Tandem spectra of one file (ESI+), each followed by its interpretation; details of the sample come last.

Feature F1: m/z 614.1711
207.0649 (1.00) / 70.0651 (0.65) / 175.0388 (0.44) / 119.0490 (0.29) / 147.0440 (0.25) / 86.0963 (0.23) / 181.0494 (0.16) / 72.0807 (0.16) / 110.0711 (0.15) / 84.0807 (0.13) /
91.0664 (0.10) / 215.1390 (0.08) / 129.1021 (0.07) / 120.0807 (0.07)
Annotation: The ion is C26H32NO16+. Confidence 0.94. It comes off at 238 s.

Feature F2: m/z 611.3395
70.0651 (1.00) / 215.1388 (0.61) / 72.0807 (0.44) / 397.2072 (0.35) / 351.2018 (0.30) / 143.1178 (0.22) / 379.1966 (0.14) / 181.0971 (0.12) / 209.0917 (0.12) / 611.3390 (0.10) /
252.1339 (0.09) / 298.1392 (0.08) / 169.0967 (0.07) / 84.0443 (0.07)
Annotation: Main product ions: 215.1388 C10H19N2O3+, 70.0651 C4H8N+. C28H47N6O9+; most likely C28H46N6O9 as [M+H]+. No structure assigned. Class: Polypeptides. Confidence 0.92. It comes off at 238 s.
Chance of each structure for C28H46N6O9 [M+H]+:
  CC(NC(=O)C1CCCN1C(=O)C(N)CCC(=O)O)C(=O)NC(C(=O)N1CCCC1C(=O)NC(C(=O)O)C(C)C)C(C)C (in silico) (0.17)
  other (0.83)

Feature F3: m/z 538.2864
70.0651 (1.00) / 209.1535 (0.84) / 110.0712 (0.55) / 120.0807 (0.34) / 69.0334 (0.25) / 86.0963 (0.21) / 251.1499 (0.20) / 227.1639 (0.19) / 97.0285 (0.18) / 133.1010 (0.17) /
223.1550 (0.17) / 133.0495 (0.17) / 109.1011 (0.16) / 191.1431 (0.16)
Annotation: Main product ions: 227.1639 C13H23O3+, 209.1535 C13H21O2+, 69.0334 C4H5O+. The ion is C24H44NO12+. Confidence 0.92. It comes off at 233 s.

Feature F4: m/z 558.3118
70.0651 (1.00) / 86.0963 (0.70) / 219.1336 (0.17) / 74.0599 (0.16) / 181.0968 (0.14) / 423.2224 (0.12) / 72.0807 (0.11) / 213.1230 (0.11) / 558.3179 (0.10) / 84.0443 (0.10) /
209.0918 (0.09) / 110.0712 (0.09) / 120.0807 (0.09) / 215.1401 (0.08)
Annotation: Fragment formulas: 86.0963 C5H12N+, 70.0651 C4H8N+. C25H44N5O9+; most likely C25H43N5O9 as [M+H]+. No structure assigned. Class: Polypeptides. Confidence 0.97. It comes off at 234 s.
Chance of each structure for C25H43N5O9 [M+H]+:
  CCC(C)C(NC(=O)C1CCCN1C(=O)C(N)CCC(=O)O)C(=O)NC(C(=O)NC(C(=O)O)C(C)C)C(C)O (in silico) (0.11)
  other (0.89)

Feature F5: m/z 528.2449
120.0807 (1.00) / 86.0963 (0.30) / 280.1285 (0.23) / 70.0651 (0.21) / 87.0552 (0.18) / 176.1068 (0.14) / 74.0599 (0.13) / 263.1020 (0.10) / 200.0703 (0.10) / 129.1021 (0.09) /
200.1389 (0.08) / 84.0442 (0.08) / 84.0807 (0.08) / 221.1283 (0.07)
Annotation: C26H34N5O7+; most likely C26H33N5O7 as [M+H]+. No structure assigned. Class: Polypeptides. Confidence 0.99. It comes off at 237 s.
Chance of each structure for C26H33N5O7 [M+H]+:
  CC(O)C(NC(=O)C(N)Cc1ccccc1)C(=O)NC(CC(N)=O)C(=O)NC(Cc1ccccc1)C(=O)O (in silico) (0.23)
  other (0.77)

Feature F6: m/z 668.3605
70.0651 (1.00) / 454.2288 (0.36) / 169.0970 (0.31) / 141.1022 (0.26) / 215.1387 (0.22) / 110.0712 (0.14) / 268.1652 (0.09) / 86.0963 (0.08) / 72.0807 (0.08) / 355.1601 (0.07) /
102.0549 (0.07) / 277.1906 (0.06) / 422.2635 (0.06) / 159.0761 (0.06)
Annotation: C30H50N7O10+; most likely C30H49N7O10 as [M+H]+. No structure assigned. Confidence 0.94. It comes off at 238 s.

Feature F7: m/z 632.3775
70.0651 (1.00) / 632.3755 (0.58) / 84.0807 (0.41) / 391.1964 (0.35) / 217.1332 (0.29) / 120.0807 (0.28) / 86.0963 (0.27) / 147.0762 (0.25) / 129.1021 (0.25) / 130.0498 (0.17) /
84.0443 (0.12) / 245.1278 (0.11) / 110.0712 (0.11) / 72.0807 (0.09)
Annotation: C31H50N7O7+; most likely C31H49N7O7 as [M+H]+. No structure assigned. Class: Polypeptides. Confidence 0.91. It comes off at 236 s.

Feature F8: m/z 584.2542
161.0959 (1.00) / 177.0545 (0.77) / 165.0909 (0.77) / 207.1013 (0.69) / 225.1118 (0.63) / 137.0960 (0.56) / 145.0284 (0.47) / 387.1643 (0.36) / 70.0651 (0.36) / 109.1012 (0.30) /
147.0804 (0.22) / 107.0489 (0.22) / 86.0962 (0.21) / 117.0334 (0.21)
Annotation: The ion is C24H42NO15+. Confidence 0.99. It comes off at 239 s.

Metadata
Organism: Mus musculus
Acquired on: Q Exactive
Extract: 70% methanol
Material: cecum
Study: BAAT knockout mouse metabolome
Keywords: Mouse, bile acid, BAAT
